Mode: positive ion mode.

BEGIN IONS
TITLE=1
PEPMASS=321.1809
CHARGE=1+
61.0901 6
112.0635 6
140.1430 26 C9H18N+
148.1117 53 C10H14N+
162.0922 8 C10H12NO+
176.1070 53 C11H14NO+
247.1798 13
275.1447 9
275.1754 100 C16H23N2O2+ (CH2O2 lost)
END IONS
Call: The ion is C17H25N2O4+. Likely class: Carboxylic acids and derivatives. (p = 0.99). RT = 4.5 min

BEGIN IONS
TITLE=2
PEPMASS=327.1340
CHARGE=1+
69.0705 9 C5H9+
70.0657 7 C4H8N+
105.0700 8 C8H9+
106.0654 17 C7H8N+
114.0552 46 C5H8NO2+
116.0708 9 C5H10NO2+
122.0604 7 C7H8NO+
134.0602 88 C8H8NO+
146.0967 44 C10H12N+
162.0550 67 C9H8NO2+
168.1015 7 C9H14NO2+
182.1176 64
253.1335 24 C16H17N2O+ (C2H2O3 lost)
281.1284 100 C17H17N2O2+ (CH2O2 lost)
END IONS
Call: Likely formula C18H18N2O4 ([M+H]+, ion C18H19N2O4+). Likely class: Carboxylic acids and derivatives. (p = 0.87). RT = 4.0 min

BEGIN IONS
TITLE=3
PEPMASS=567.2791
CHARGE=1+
61.0003 3
72.0813 4 C4H10N+
138.0535 13 C5H9NNaO2+
178.0837 7 C8H13NNaO2+
188.0673 4 C6H10N3O4+
219.1094 3
224.0897 7 C9H15NNaO4+
237.1203 5 C7H17N4O5+
277.1527 5 C13H22N2NaO3+
285.1222 6 C14H18N2NaO3+
323.1570 35 C11H23N4O7+
384.1867 5
420.2104 100 C19H31N3NaO6+
567.2784 91 C28H40N4NaO7+ precursor
END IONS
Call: Likely formula C28H40N4O7 ([M+Na]+, ion C28H40N4NaO7+). Likely class: Carboxylic acids and derivatives. (p = 0.98). RT = 4.3 min

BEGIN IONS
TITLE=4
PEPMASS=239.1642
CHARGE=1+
93.0703 7 C7H9+
95.0863 18 C7H11+
105.0701 15 C8H9+
119.0857 28 C9H11+
133.0651 7
133.1012 11 C10H13+
151.0752 20 C9H11O2+ (C5H12O lost)
165.0912 7 C10H13O2+ (C4H10O lost)
175.1485 37 C13H19+ (CH2O2 + H2O lost)
193.1589 100 C13H21O+ (CH2O2 lost)
203.1431 10 C14H19O+ (2 H2O lost)
221.1537 88 C14H21O2+ (H2O lost)
222.8650 7
222.8886 11
END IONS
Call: Neutral formula C14H22O3 ([M+H]+); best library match 3,4-Dimethyl-5-pentyl-2-furanpropanoic acid, SMILES CCCCCc1oc(CCC(=O)O)c(C)c1C. (Lipids and lipid-like molecules > Fatty Acyls). RT = 4.4 min

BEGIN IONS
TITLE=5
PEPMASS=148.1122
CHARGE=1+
76.0124 6
102.1122 6
106.0657 7 C7H8N+ (C3H6 lost)
130.0286 10
133.0883 16
148.1120 100 C10H14N+ precursor
END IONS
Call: Likely formula C10H13N ([M+H]+, ion C10H14N+). (p = 0.92). RT = 4.0 min.
Candidates for C10H13N [M+H]+, with the chance of each: Actinidine, Cc1cncc2c1CCC2C, p=24%; 1-ethenyl-2-ethylidene-3-methylpyridine, C=CN1C=CC=C(C)C1=CC, p=5%; 7-methyl-5,6,7,8-tetrahydroisoquinoline, CC1CCc2ccncc2C1, p=5%; other, p=66%

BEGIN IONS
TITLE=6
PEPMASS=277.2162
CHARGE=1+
55.0548 27 C4H7+
67.0548 47 C5H7+
69.0706 30 C5H9+
79.0549 38 C6H7+
81.0704 55 C6H9+
91.0549 20 C7H7+
93.0703 81 C7H9+
95.0860 44 C7H11+
107.0861 50 C8H11+
109.1015 20 C8H13+
121.1017 32 C9H13+
135.1172 40 C10H15+
149.1324 22 C11H17+
277.2162 100 C18H29O2+ precursor
END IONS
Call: The ion is C18H29O2+. (p = 1.00). RT = 4.1 min

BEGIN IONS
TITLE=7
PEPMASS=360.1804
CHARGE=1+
103.0393 34 C4H7O3+
155.0729 20 C11H9N+•
156.0809 23 C11H10N+
168.0808 34 C12H10N+
214.0862 33 C13H12NO2+
224.1433 22 C16H18N+
254.1539 32 C17H20NO+
258.1482 25
270.1487 100 C17H20NO2+ (C3H6O3 lost)
282.1488 67 C18H20NO2+ (C2H6O3 lost)
296.1644 35 C19H22NO2+ (CH2O2 + H2O lost)
300.1592 59 C18H22NO3+ (C2H4O2 lost)
314.1749 23 C19H24NO3+ (CH2O2 lost)
360.1805 26 C20H26NO5+ precursor
END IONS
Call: Likely formula C20H25NO5 ([M+H]+, ion C20H26NO5+). (p = 0.99). RT = 4.2 min

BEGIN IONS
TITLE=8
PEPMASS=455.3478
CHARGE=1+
56.0501 4 C3H6N+
74.0605 7 C3H8NO+
81.0704 5 C6H9+
98.0605 7 C5H8NO+
136.1121 12 C9H14N+
138.1274 4 C9H16N+
164.1070 47 C10H14NO+
182.1180 11 C10H16NO2+
200.1279 14 C10H18NO3+
240.1581 3
255.1703 50 C13H23N2O3+
256.2269 21 C15H30NO2+
338.2700 3 C20H36NO3+
455.3479 100 C25H47N2O5+ precursor
END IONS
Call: The ion is C25H47N2O5+. (p = 0.98). RT = 4.2 min

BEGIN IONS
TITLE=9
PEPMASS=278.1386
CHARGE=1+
51.0797 3
57.0706 35 C4H9+
85.0650 12 C5H9O+
86.0971 29 C5H12N+
91.0546 16 C7H7+
120.0810 100 C8H10N+
132.1017 4 C6H14NO2+
166.0860 17 C9H12NO2+
182.7814 3
218.2140 31
218.2396 8
228.7836 4
232.1328 11 C14H18NO2+ (CH2O2 lost)
278.1391 7 C15H20NO4+ precursor
END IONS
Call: Likely formula C15H19NO4 ([M+H]+, ion C15H20NO4+). Likely class: Carboxylic acids and derivatives. (p = 0.97). RT = 4.5 min.
Candidates for C15H19NO4 [M+H]+, with the chance of each: CC(C)CC(=O)C(=O)NC(Cc1ccccc1)C(=O)O (in silico), p=15%; CCC(C)C(=O)C(=O)NC(Cc1ccccc1)C(=O)O (in silico), p=3%; other, p=82%

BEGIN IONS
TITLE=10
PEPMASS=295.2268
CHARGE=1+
67.0549 71 C5H7+
69.0705 70 C5H9+
79.0547 48 C6H7+
81.0704 83 C6H9+
93.0703 68 C7H9+
95.0860 100 C7H11+
97.1016 38 C7H13+
107.0857 43 C8H11+
109.1013 50 C8H13+
121.1016 38 C9H13+
123.0807 58 C8H11O+
137.0960 54 C9H13O+
277.2166 54 C18H29O2+ (H2O lost)
295.2262 34 C18H31O3+ precursor
END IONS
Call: The ion is C18H31O3+. (p = 1.00). RT = 4.3 min

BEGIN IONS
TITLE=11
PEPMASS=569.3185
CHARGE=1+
63.9879 4
70.0658 100 C4H8N+
86.0971 41 C5H12N+
148.0598 4
201.8039 5
245.1134 72 C10H17N2O5+
END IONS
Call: The ion is C27H45N4O9+. (p = 0.94). RT = 4.3 min

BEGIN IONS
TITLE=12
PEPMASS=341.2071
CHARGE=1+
57.0706 3
69.0706 12 C5H9+
70.0656 10 C4H8N+
85.0653 2
86.0969 10 C5H12N+
91.0578 2
114.0552 82 C5H8NO2+
116.0709 26 C5H10NO2+
126.0551 2
144.0656 3
182.1176 100 C10H16NO2+
210.1118 6
END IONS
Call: Likely formula C17H28N2O5 ([M+H]+, ion C17H29N2O5+). Likely class: Carboxylic acids and derivatives. (p = 0.91). RT = 4.4 min

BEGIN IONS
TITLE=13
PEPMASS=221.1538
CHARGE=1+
73.0474 36
81.0704 11 C6H9+
91.0582 79
93.0703 13 C7H9+
95.0859 14 C7H11+
105.0701 33 C8H9+
109.1012 10 C8H13+
119.0857 47 C9H11+
123.0806 15 C8H11O+ (C6H10O lost)
133.1016 17 C10H13+ (C4H8O2 lost)
151.0756 21 C9H11O2+ (C5H10 lost)
175.1482 42 C13H19+ (CH2O2 lost)
193.1587 100 C13H21O+ (CO lost)
221.1526 20 C14H21O2+ precursor
END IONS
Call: The ion is C14H21O2+. (p = 1.00). RT = 4.4 min

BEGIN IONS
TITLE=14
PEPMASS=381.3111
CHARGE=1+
56.0502 4 C3H6N+
72.0814 4 C4H10N+
83.0497 5 C5H7O+
98.0604 31 C5H8NO+
136.1122 7 C9H14N+
144.0656 3 C6H10NO3+
154.1226 5 C9H16NO+
164.1070 18 C10H14NO+
181.1335 29 C10H17N2O+
182.1178 6 C10H16NO2+
182.1903 65 C12H24N+
200.1280 13 C10H18NO3+
363.3003 9 C22H39N2O2+ (H2O lost)
381.3109 100 C22H41N2O3+ precursor
END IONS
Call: Likely formula C22H40N2O3 ([M+H]+, ion C22H41N2O3+). (p = 0.87). RT = 4.5 min.
Candidates for C22H40N2O3 [M+H]+, with the chance of each: CC1(C)CC2(CC(C)(C)N1O)OC1(CCCCCCCCCCC1)NC2=O, p=29%; CC1(C)CC2(CC(C)(CO)N1)OC1(CCCCCCCCCCC1)NC2=O (in silico), p=4%; other, p=67%

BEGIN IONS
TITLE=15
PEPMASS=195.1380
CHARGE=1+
67.0548 54 C5H7+
79.0548 36 C6H7+
81.0339 16 C5H5O+
81.0704 100 C6H9+
91.0546 35 C7H7+
93.0704 65 C7H9+
95.0862 34 C7H11+
107.0856 31 C8H11+ (C4H8O2 lost)
133.1015 43 C10H13+ (C2H6O2 lost)
135.1168 43 C10H15+ (C2H4O2 lost)
149.1328 24 C11H17+ (CH2O2 lost)
159.1175 24 C12H15+ (2 H2O lost)
177.1267 20
195.1380 34 C12H19O2+ precursor
END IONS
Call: The ion is C12H19O2+. (p = 1.00). RT = 4.1 min

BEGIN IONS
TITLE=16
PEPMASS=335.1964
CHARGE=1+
69.0705 6 C5H9+
86.0966 4 C5H12N+
95.0492 5 C6H7O+
106.0657 5 C7H8N+
108.0446 9 C6H6NO+
134.0600 10 C8H8NO+
148.1120 59 C10H14N+
149.0709 4 C8H9N2O+
154.1590 29 C10H20N+
176.1069 100 C11H14NO+
204.1018 30 C12H14NO2+
205.1335 9 C12H17N2O+
261.1957 26 C16H25N2O+ (C2H2O3 lost)
289.1908 62 C17H25N2O2+ (CH2O2 lost)
END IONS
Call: Likely formula C18H26N2O4 ([M+H]+, ion C18H27N2O4+). Likely class: Carboxylic acids and derivatives. (p = 0.86). RT = 4.9 min

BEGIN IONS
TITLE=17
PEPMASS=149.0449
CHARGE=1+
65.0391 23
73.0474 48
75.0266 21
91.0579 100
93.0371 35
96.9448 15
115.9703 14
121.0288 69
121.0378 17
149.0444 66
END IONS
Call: Unassigned. RT = 4.2 min

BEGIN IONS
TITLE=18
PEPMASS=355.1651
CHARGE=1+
73.0473 5
91.0579 6
117.0699 5 C9H9+
134.0964 32 C9H12N+
162.0913 100 C10H12NO+
174.1277 50 C12H16N+
190.0865 9 C11H12NO2+
210.0909 5 C14H12NO+
281.1640 20
285.0073 4
303.3234 6
309.1206 5
309.1593 70
355.1635 4 C20H23N2O4+ precursor
END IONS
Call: Likely formula C20H22N2O4 ([M+H]+, ion C20H23N2O4+). Likely class: Carboxylic acids and derivatives. (p = 0.97). RT = 4.6 min

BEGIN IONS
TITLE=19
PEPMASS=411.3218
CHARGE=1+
72.0813 10 C4H10N+
98.0601 13 C5H8NO+
144.0656 9 C6H10NO3+
182.1179 10 C10H16NO2+
182.1904 100 C12H24N+
200.1282 62 C10H18NO3+
217.7975 15
217.8201 30
217.8426 12
218.9368 11
218.9470 11
303.3205 9
381.3105 38
411.3197 37 C23H43N2O4+ precursor
END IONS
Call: The ion is C23H43N2O4+. (p = 0.97). RT = 4.5 min

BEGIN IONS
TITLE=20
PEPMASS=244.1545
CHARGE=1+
57.0706 58 C4H9+
69.0704 4
85.0655 20 C5H9O+
86.0970 100 C5H12N+
132.1020 15 C6H14NO2+
198.0910 5
198.1494 7 C11H20NO2+ (CH2O2 lost)
212.1073 12
216.1027 20
END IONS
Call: The ion is C12H22NO4+. Likely class: Carboxylic acids and derivatives. (p = 1.00). RT = 4.4 min

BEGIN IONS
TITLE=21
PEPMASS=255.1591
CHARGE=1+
57.0706 18 C4H9+
95.0858 9 C7H11+
109.1015 28 C8H13+
111.0809 5 C7H11O+
125.0964 7 C8H13O+
135.0803 7 C9H11O+
137.0962 12 C9H13O+
139.0756 20 C8H11O2+
149.1325 17 C11H17+
151.1480 18 C11H19+
167.1428 14 C11H19O+ (C3H4O3 lost)
191.1427 7 C13H19O+ (CH2O2 + H2O lost)
195.1380 100 C12H19O2+ (C2H4O2 lost)
221.7808 7
END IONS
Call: Likely formula C14H22O4 ([M+H]+, ion C14H23O4+). (p = 0.91). RT = 4.4 min

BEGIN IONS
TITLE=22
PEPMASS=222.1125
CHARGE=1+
67.0549 12 C5H7+
82.0657 64 C5H8N+
85.0653 4 C5H9O+
94.0656 28 C6H8N+
95.0496 15 C6H7O+
108.0447 5 C6H6NO+
110.0603 77 C6H8NO+
113.0600 24 C6H9O2+
138.0550 100 C7H8NO2+ (C5H8O lost)
148.1120 44 C10H14N+ (C2H2O3 lost)
166.0499 5 C8H8NO3+ (C4H8 lost)
176.1069 7 C11H14NO+ (CH2O2 lost)
194.1176 52 C11H16NO2+ (CO lost)
222.1124 5 C12H16NO3+ precursor
END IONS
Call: Likely formula C12H15NO3 ([M+H]+, ion C12H16NO3+). (p = 0.80). RT = 4.2 min.
Candidates for C12H15NO3 [M+H]+, with the chance of each: CCC(C)C1C(=O)OCc2ccc(C=O)n21, p=24%; Cc1ccc(C=O)n1C1C(=O)OC(C)C1C (in silico), p=3%; other, p=73%

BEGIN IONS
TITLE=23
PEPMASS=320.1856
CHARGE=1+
67.0548 13 C5H7+
81.0710 2 C6H9+
86.9507 3
106.1114 2
109.1014 16 C8H13+
120.0810 100 C8H10N+
149.0607 3 C9H9O2+
155.1451 3
166.0863 44 C9H12NO2+
173.1176 4
274.1802 5 C17H24NO2+ (CH2O2 lost)
303.3185 4
END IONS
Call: Level 3: related to the [M+H]+ ion of 3-hydroxynonanoyl phenylalanine, CCCCCCC(O)CC(=O)NC(Cc1ccccc1)C(=O)O, with -H2 (-2.0157 Da). So [M+H]+ of C18H25NO4. Likely change: two fewer hydrogens (one more ring or double bond). The scaffold is a hypothesis. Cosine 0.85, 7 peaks. RT = 4.5 min

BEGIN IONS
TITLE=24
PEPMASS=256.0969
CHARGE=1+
115.0537 6 C9H7+
117.0698 3
165.0699 22 C13H9+ (C2H5NO3 lost)
167.0727 6
180.0808 11 C13H10N+ (C2H4O3 lost)
182.0965 100 C13H12N+ (C2H2O3 lost)
210.0913 37 C14H12NO+ (CH2O2 lost)
223.8485 4
228.1019 43 C14H14NO2+ (CO lost)
END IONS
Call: Likely formula C15H13NO3 ([M+H]+, ion C15H14NO3+). (p = 0.80). RT = 4.3 min.
Candidates for C15H13NO3 [M+H]+, with the chance of each: O=Cc1ccc2n1C(Cc1ccccc1)C(=O)OC2, p=31%; other, p=69%

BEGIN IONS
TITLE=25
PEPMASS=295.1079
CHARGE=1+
80.0500 19 C5H6N+
108.0447 35 C6H6NO+
130.0652 29 C9H8N+
144.0811 20 C10H10N+
156.0810 28 C11H10N+
200.0706 20 C12H10NO2+ (C5H5NO lost)
204.0814 23 C15H10N+ (C2H5NO3 lost)
220.0991 11 C15H12N2+•
221.1075 66 C15H13N2+ (C2H2O3 lost)
222.1066 16
223.1227 38 C15H15N2+ (C2O3 lost)
249.1023 61 C16H13N2O+ (CH2O2 lost)
252.0902 12 C15H12N2O2+•
267.1126 100 C16H15N2O2+ (CO lost)
END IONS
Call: Likely formula C17H14N2O3 ([M+H]+, ion C17H15N2O3+). (p = 0.97). RT = 4.3 min.
Candidates for C17H14N2O3 [M+H]+, with the chance of each: O=Cc1ccc2n1C(Cc1c[nH]c3ccccc13)C(=O)OC2, p=9%; O=Cc1ccc2n1C(C(=O)O)Cc1c([nH]c3ccccc13)C2 (in silico), p=4%; other, p=87%

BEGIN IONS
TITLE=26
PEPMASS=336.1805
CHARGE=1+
67.0549 16 C5H7+
69.9392 5
109.1014 21 C8H13+
119.0488 9 C8H7O+
123.0447 9 C7H7O2+
136.0758 100 C8H10NO+
147.0446 7 C9H7O2+
154.9694 5
165.0545 43 C9H9O3+
182.0811 46 C9H12NO3+
221.1736 12
221.1997 17
235.9235 6
321.8039 5
END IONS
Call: Likely formula C18H25NO5 ([M+H]+, ion C18H26NO5+). Likely class: Carboxylic acids and derivatives. (p = 0.98). RT = 4.3 min.
Candidates for C18H25NO5 [M+H]+, with the chance of each: 3-(4-hydroxyphenyl)-2-(3-oxononanoylamino)propanoic acid, CCCCCCC(=O)CC(=O)NC(Cc1ccc(O)cc1)C(=O)O, p=19%; CC(=O)CCCCCCC(=O)NC(Cc1ccc(O)cc1)C(=O)O (in silico), p=9%; other, p=72%

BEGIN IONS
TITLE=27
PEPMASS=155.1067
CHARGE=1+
55.0550 13 C4H7+
55.9350 11
59.0499 6 C3H7O+ (C6H8O lost)
67.0549 100 C5H7+ (C4H8O2 lost)
71.0497 5 C4H7O+ (C5H8O lost)
81.0704 17 C6H9+ (C3H6O2 lost)
83.0861 8 C6H11+ (C3H4O2 lost)
95.0859 8 C7H11+ (C2H4O2 lost)
109.1015 32 C8H13+ (CH2O2 lost)
111.0809 11 C7H11O+ (C2H4O lost)
128.9506 6
137.0961 6 C9H13O+ (H2O lost)
146.9615 8
155.1065 6 C9H15O2+ precursor
END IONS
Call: Likely formula C9H14O2 ([M+H]+, ion C9H15O2+). (p = 0.90). RT = 4.1 min

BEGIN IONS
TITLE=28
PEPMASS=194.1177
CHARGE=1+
67.0548 1
82.0657 19 C5H8N+
94.0655 14 C6H8N+
95.0494 2
96.0449 2
110.0603 7 C6H8NO+ (C5H8O lost)
113.0599 5 C6H9O2+ (C5H7N lost)
135.0441 3 C8H7O2+ (C3H9N lost)
138.0550 71 C7H8NO2+ (C4H8 lost)
148.1120 21 C10H14N+ (CH2O2 lost)
149.0593 2
194.1176 100 C11H16NO2+ precursor
END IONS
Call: The ion is C11H16NO2+. May be an in-source fragment. (p = 1.00). RT = 4.1 min

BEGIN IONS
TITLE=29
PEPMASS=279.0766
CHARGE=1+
64.0235 4
205.0757 38 C14H9N2+ (C2H2O3 lost)
233.0709 51 C15H9N2O+ (CH2O2 lost)
251.0814 100 C15H11N2O2+ (CO lost)
279.0761 59 C16H11N2O3+ precursor
END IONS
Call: Likely formula C16H10N2O3 ([M+H]+, ion C16H11N2O3+). (p = 0.98). RT = 4.0 min.
Candidates for C16H10N2O3 [M+H]+, with the chance of each: 1-(furan-3-yl)-9H-pyrido[3,4-b]indole-3-carboxylic acid, O=C(O)c1cc2c([nH]c3ccccc32)c(-c2ccoc2)n1, p=24%; Dehydroxymethylflazine, O=C(O)c1cc2c([nH]c3ccccc32)c(-c2ccco2)n1, p=23%; O=C(O)C(=O)c1c[nH]c2c1ccc1c3ccccc3[nH]c12, p=4%; 11-oxo-5,10-dihydroindolo[3,2-b]quinoline-9-carboxylic acid, O=C(O)c1cccc2c1[nH]c1c(=O)c3ccccc3[nH]c12, p=3%; other, p=46%

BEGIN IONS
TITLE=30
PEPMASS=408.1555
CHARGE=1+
130.0653 3
206.0841 4
235.0862 2
263.0814 100 C16H11N2O2+
281.0919 43 C16H13N2O3+
309.0870 57 C17H13N2O4+ (C5H9NO lost)
362.1509 10 C21H20N3O3+ (CH2O2 lost)
390.1437 4
408.1549 18 C22H22N3O5+ precursor
END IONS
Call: Likely formula C22H21N3O5 ([M+H]+, ion C22H22N3O5+). (p = 0.96). RT = 4.7 min.
Candidates for C22H21N3O5 [M+H]+, with the chance of each: CC(C)C(NC(=O)c1cc2c([nH]c3ccccc32)c(-c2ccc(CO)o2)n1)C(=O)O (in silico), p=23%; other, p=77%

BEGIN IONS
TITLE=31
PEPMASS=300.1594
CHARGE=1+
141.0694 6 C11H9+
156.0809 21 C11H10N+
168.0806 21 C12H10N+
170.0964 22 C12H12N+
185.0835 44 C12H11NO+•
186.0914 11 C12H12NO+
194.0962 7 C14H12N+
198.0914 30 C13H12NO+
212.1066 7 C14H14NO+ (C4H8O2 lost)
226.1586 15 C16H20N+ (C2H2O3 lost)
236.1435 5 C17H18N+ (CH2O2 + H2O lost)
254.1538 69 C17H20NO+ (CH2O2 lost)
282.1491 6 C18H20NO2+ (H2O lost)
300.1591 100 C18H22NO3+ precursor
END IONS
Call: The ion is C18H22NO3+. Likely class: Carboxylic acids and derivatives. (p = 1.00). RT = 4.2 min

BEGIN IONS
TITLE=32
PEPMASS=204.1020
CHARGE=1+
83.0495 10 C5H7O+
94.0652 4
107.0859 7 C8H11+ (C4H3NO2 lost)
131.0855 5 C10H11+ (C2H3NO2 lost)
133.0882 5
144.1270 3
148.1120 100 C10H14N+ (C2O2 lost)
176.1068 20 C11H14NO+ (CO lost)
182.1687 3
204.1015 6 C12H14NO2+ precursor
END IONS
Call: The ion is C12H14NO2+. (p = 0.99). RT = 4.0 min

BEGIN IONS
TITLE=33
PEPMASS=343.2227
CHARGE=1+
55.0549 4
57.0706 11 C4H9+
72.0814 71 C4H10N+
85.0652 17 C5H9O+
86.0969 100 C5H12N+
105.0407 4
118.0864 11 C5H12NO2+
132.1019 38 C6H14NO2+
184.1333 13 C10H18NO2+
205.2616 5
END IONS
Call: Likely formula C17H30N2O5 ([M+H]+, ion C17H31N2O5+). Likely class: Carboxylic acids and derivatives. (p = 0.98). RT = 4.7 min

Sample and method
Listed for the study as a whole: Botrytis cinerea, Bacillus subtilis
MS platform: Q Exactive HF
Preparation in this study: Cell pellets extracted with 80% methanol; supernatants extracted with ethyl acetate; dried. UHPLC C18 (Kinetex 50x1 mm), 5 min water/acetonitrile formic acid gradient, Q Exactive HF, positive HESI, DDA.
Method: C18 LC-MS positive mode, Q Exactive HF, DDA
Dataset: Botrytis-Bacillus - Interaction
Repository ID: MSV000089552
